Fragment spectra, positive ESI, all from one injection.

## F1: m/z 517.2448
70.0659,10000 C4H8N+
72.0815,1447 C4H10N+
84.0451,339
84.0814,454 C5H10N+
86.0971,897 C5H12N+
110.0717,378
115.0870,316
116.0710,600 C5H10NO2+
127.0869,1874 C6H11N2O+
129.1026,779 C6H13N2O+
150.0586,1016 C5H12NO2S+
155.0816,5449 C7H11N2O2+
157.0974,398
197.1290,302
207.0804,748
212.1033,3423 C9H14N3O3+
214.1552,332
230.1141,658 C9H16N3O4+
264.1017,1006
269.1249,1389 C11H17N4O4+
283.1771,561
324.1669,367
340.1985,695 C15H26N5O4+
361.1544,5415 C14H25N4O5S+
400.1657,591 C16H26N5O5S+
418.1763,1659 C16H28N5O6S+ (C5H9NO lost)
-> Ion C21H37N6O7S+, likely [M+H]+ of C21H36N6O7S; structure open. Likely class: Polypeptides. Eluted at 8.3 min.
Possible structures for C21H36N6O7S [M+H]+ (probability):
CSCCC(NC(=O)CNC(=O)CNC(=O)C1CCCN1C(=O)CNC(=O)C(N)C(C)C)C(=O)O (in silico) 11%
other 89%

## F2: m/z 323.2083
56.0504,522 C3H6N+
60.0565,2891
70.0659,5479 C4H8N+
72.0815,3352 C4H10N+
74.0608,1023 C3H8NO+
84.0450,1365 C4H6NO+
84.0814,4749 C5H10N+
86.0971,5874 C5H12N+
88.0399,776 C3H6NO2+
102.0555,882 C4H8NO2+
107.0496,632 C7H7O+
110.0717,1997 C5H8N3+
114.0666,538 C4H8N3O+
115.0870,685 C5H11N2O+
116.0710,4644 C5H10NO2+
120.0660,1028 C4H10NO3+
120.0810,1022 C8H10N+
122.0716,1099 C6H8N3+
123.0799,646 C6H9N3+•
127.0869,1322 C6H11N2O+
128.0707,508 C6H10NO2+
129.1026,2389 C6H13N2O+
130.0866,1171 C6H12NO2+
137.0599,638 C8H9O2+
147.1132,662 C6H15N2O2+
156.0772,818 C6H10N3O2+
177.0547,640 C10H9O3+
182.0136,768
239.1506,901 C11H19N4O2+ (C5H8O lost)
249.1601,1793 C14H21N2O2+ (C2H6N2O lost)
250.1440,3972 C14H20NO3+ (C2H7N3 lost)
264.1352,1167 C13H18N3O3+ (C3H9N lost)
267.1707,1553 C14H23N2O3+ (C2H4N2 lost)
292.1662,1312 C15H22N3O3+ (CH5N lost)
306.1815,1725 C16H24N3O3+ (NH3 lost)
323.2081,10000 C16H27N4O3+ (precursor)
-> C16H27N4O3+ fits the precursor and fragments; [M+H]+ of C16H26N4O3. Structure not assigned. Eluted at 8.2 min.

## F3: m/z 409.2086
69.0707,427 C5H9+
70.0659,3271 C4H8N+
72.0816,2245 C4H10N+
74.0608,502 C3H8NO+
84.0451,892 C4H6NO+
84.0815,1744 C5H10N+
86.0608,508 C4H8NO+
86.0970,10000 C5H12N+
87.0559,391
88.0399,450 C3H6NO2+
102.0555,598 C4H8NO2+
110.0718,1159 C5H8N3+
115.0505,314
116.0710,1934 C5H10NO2+
120.0811,649 C8H10N+
129.1026,864 C6H13N2O+
130.0501,446 C5H8NO3+
130.0866,578 C6H12NO2+
136.0759,2539 C8H10NO+
143.1181,793 C7H15N2O+
147.1130,352
155.0164,622
156.0768,358
165.0549,622 C9H9O3+
171.1131,2646 C8H15N2O2+
182.0815,7104 C9H12NO3+
183.1132,372
193.0977,1873 C10H13N2O2+
200.1399,354
212.0378,707
213.1237,458 C10H17N2O3+
228.0324,334
228.1345,1103 C10H18N3O3+
239.1029,3201 C11H15N2O4+
296.1249,1434 C13H18N3O5+
-> Ion C19H29N4O6+, likely [M+H]+ of C19H28N4O6; structure open. Likely class: Polypeptides. Eluted at 8.2 min.
Possible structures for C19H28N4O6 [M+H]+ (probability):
CCC(C)C(N)C(=O)NCC(=O)NCC(=O)NC(Cc1ccc(O)cc1)C(=O)O (in silico) 12%
other 88%

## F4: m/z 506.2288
69.0707,398
70.0659,4958 C4H8N+
72.0816,925 C4H10N+
74.0608,591 C3H8NO+
84.0451,1121 C4H6NO+
84.0815,1145 C5H10N+
86.0971,10000 C5H12N+
87.0559,743 C3H7N2O+
102.0555,2563 C4H8NO2+
104.0533,818 C4H10NS+
110.0718,785 C5H8N3+
115.0507,3677 C4H7N2O2+
116.0710,1174 C5H10NO2+
126.0553,679 C6H8NO2+
129.1025,418 C6H13N2O+
130.0502,1227 C5H8NO3+
138.0553,466 C7H8NO2+
141.0661,761 C6H9N2O2+
143.1183,593 C7H15N2O+
144.0658,519 C6H10NO3+
150.0586,4307 C5H12NO2S+
159.0767,2172 C6H11N2O3+
167.0817,730 C8H11N2O2+
171.1131,2974 C8H15N2O2+
181.0975,583 C9H13N2O2+
187.0717,3550 C7H11N2O4+
199.1083,534 C9H15N2O3+
209.0929,409 C10H13N2O3+
213.0874,699 C9H13N2O4+
216.0984,770 C8H14N3O4+
228.1346,3193 C10H18N3O3+
244.0931,3291 C9H14N3O5+
261.0909,3162
279.1346,778 C14H19N2O4+
280.1379,397
329.1824,1041
-> Ion C20H36N5O8S+, likely [M+H]+ of C20H35N5O8S; structure open. Likely class: Polypeptides. Eluted at 8.1 min.

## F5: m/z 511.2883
72.0815,315
84.0450,1383 C4H6NO+
84.0814,493 C5H10N+
86.0970,1326 C5H12N+
88.0399,345
101.0714,2378 C4H9N2O+
102.0554,411 C4H8NO2+
110.0717,7944 C5H8N3+
116.0710,1447 C5H10NO2+
136.0759,379
138.0663,1152 C6H8N3O+
178.1341,1053 C10H16N3+
181.0614,492 C8H9N2O3+
195.0652,374
197.1292,358
201.0697,768 C16H9+
206.1293,345
213.1237,2554 C10H17N2O3+
214.1271,588
215.1401,640 C10H19N2O3+
217.0822,1519 C8H13N2O5+
223.1553,10000
243.1341,1200 C11H19N2O4+
245.0769,1220 C9H13N2O6+
251.1504,6440
262.1038,385
304.1408,585
322.1512,594 C14H20N5O4+
362.1826,2034 C17H24N5O4+
373.1357,498
380.1931,450 C17H26N5O5+
511.2924,757 C23H39N6O7+ (precursor)
-> Ion C23H39N6O7+, likely [M+H]+ of C23H38N6O7; structure open. Likely class: Polypeptides. Eluted at 8.3 min.

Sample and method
Species: Mus musculus
Acquired on: Q-Exactive
Study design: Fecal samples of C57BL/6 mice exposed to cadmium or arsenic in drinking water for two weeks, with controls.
Medium: drinking water
Strain: C57BL/6
Time: 2 weeks exposure
Method: nanoLC Q-Exactive positive DDA
Material: feces
Data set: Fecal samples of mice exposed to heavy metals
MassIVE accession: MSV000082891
